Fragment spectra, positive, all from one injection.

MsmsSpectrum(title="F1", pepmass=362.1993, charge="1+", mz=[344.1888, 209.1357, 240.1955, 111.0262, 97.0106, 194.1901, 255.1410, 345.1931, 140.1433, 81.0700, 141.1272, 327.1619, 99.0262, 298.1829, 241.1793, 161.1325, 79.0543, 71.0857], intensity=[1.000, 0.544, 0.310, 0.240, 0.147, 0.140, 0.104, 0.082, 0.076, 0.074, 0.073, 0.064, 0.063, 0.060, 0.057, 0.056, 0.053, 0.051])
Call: Ion C17H32NO5S+, likely [M+H]+ of C17H31NO5S; structure open. Retention time: 4.3 min.
Fragment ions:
- 344.1888 = C17H30NO4S+ loss of H2O
- 327.1619 = C17H27O4S+ loss of H2O + NH3
- 298.1829 = C16H28NO2S+ loss of CH2O2 + H2O
- 255.1410 = C14H23O2S+
- 241.1793 = C14H25O3+
- 240.1955 = C14H26NO2+
- 209.1357 = C13H21S+
- 194.1901 = C13H24N+
- 161.1325 = C12H17+
- 141.1272 = C9H17O+
- 140.1433 = C9H18N+
- 111.0262 = C6H7S+
- 99.0262 = C5H7S+
- 97.0106 = C5H5S+
- 81.0700 = C6H9+
- 79.0543 = C6H7+
- 71.0857 = C5H11+

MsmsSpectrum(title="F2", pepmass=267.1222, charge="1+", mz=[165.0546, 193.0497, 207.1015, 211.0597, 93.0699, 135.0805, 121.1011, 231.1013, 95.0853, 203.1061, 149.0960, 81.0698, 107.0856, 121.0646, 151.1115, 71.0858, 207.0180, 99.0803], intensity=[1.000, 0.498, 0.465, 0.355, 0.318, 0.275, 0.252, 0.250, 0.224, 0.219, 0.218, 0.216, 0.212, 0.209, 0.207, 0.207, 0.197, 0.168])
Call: Composition C14H19O5+; not identified further. Retention time: 4.3 min.
Fragment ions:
- 231.1013 = C14H15O3+ loss of 2 H2O
- 211.0597 = C10H11O5+ loss of C4H8
- 207.1015 = C12H15O3+ loss of C2H4O2
- 203.1061 = C13H15O2+ loss of CH2O2 + H2O
- 193.0497 = C10H9O4+ loss of C4H10O
- 165.0546 = C9H9O3+
- 151.1115 = C10H15O+
- 149.0960 = C10H13O+
- 135.0805 = C9H11O+
- 121.1011 = C9H13+
- 121.0646 = C8H9O+
- 107.0856 = C8H11+
- 99.0803 = C6H11O+
- 95.0853 = C7H11+
- 93.0699 = C7H9+
- 81.0698 = C6H9+
- 71.0858 = C5H11+

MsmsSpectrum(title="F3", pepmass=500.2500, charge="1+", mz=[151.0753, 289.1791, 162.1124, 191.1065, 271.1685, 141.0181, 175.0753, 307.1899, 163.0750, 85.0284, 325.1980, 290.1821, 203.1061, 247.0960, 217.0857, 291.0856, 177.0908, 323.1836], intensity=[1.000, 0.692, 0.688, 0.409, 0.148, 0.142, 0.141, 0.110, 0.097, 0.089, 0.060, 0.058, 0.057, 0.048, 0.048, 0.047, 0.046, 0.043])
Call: Composition C24H38NO10+; not identified further. Retention time: 4.3 min.
Fragment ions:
- 307.1899 = C18H27O4+
- 289.1791 = C18H25O3+
- 271.1685 = C18H23O2+
- 247.0960 = C14H15O4+
- 217.0857 = C13H13O3+
- 203.1061 = C13H15O2+
- 191.1065 = C12H15O2+
- 177.0908 = C11H13O2+
- 175.0753 = C11H11O2+
- 163.0750 = C10H11O2+
- 162.1124 = C7H16NO3+
- 151.0753 = C9H11O2+
- 141.0181 = C6H5O4+
- 85.0284 = C4H5O2+

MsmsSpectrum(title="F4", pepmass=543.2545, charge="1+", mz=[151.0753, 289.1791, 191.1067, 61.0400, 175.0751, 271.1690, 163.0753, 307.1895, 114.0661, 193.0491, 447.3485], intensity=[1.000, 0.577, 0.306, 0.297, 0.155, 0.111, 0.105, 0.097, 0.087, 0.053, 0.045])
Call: Unknown. Retention time: 4.3 min.

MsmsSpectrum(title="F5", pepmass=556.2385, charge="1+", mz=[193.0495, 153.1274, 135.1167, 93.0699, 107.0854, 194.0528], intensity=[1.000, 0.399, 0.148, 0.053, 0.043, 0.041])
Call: Ion C26H38NO12+, likely [M+NH4]+ of C26H34O12; structure open. Likely class: Fatty Acyls. Retention time: 4.3 min.
Fragment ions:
- 193.0495 = C10H9O4+
- 153.1274 = C10H17O+
- 135.1167 = C10H15+
- 107.0854 = C8H11+
- 93.0699 = C7H9+

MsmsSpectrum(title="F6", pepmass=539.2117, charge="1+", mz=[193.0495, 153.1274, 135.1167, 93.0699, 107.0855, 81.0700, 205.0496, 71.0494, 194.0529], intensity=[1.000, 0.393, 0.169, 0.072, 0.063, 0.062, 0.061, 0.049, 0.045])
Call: Composition C26H35O12+; not identified further. Retention time: 4.3 min.
Fragment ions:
- 205.0496 = C11H9O4+
- 193.0495 = C10H9O4+
- 153.1274 = C10H17O+
- 135.1167 = C10H15+
- 107.0855 = C8H11+
- 93.0699 = C7H9+
- 81.0700 = C6H9+
- 71.0494 = C4H7O+

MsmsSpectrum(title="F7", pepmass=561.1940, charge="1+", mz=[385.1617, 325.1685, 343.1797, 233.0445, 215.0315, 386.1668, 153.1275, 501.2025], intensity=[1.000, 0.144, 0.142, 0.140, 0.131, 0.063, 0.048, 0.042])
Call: Composition C26H34NaO12+; not identified further. Retention time: 4.3 min.
Fragment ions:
- 385.1617 = C20H26NaO6+
- 233.0445 = C12H9O5+
- 215.0315 = C10H8NaO4+
- 153.1275 = C10H17O+

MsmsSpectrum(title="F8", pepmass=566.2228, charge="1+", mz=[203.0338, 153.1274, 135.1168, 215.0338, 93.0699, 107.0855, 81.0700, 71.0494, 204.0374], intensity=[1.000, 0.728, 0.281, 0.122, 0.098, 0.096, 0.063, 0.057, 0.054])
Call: Ion C27H36NO12+, likely [M+NH4]+ of C27H32O12; structure open. Likely class: Fatty Acyls. Retention time: 4.3 min.
Fragment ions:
- 215.0338 = C12H7O4+
- 203.0338 = C11H7O4+
- 153.1274 = C10H17O+
- 135.1168 = C10H15+
- 107.0855 = C8H11+
- 93.0699 = C7H9+
- 81.0700 = C6H9+
- 71.0494 = C4H7O+

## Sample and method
Sample origin: Homo sapiens
MS platform: Q Exactive
Preparation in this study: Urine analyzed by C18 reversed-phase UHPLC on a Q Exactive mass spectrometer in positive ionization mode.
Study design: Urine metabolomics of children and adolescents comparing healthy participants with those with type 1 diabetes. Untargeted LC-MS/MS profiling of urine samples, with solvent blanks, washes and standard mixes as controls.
Material: urine
Clinical group: type 1 diabetes
Method: C18 RP-UHPLC positive mode, Q Exactive
Title: SEED Grants - - Urine
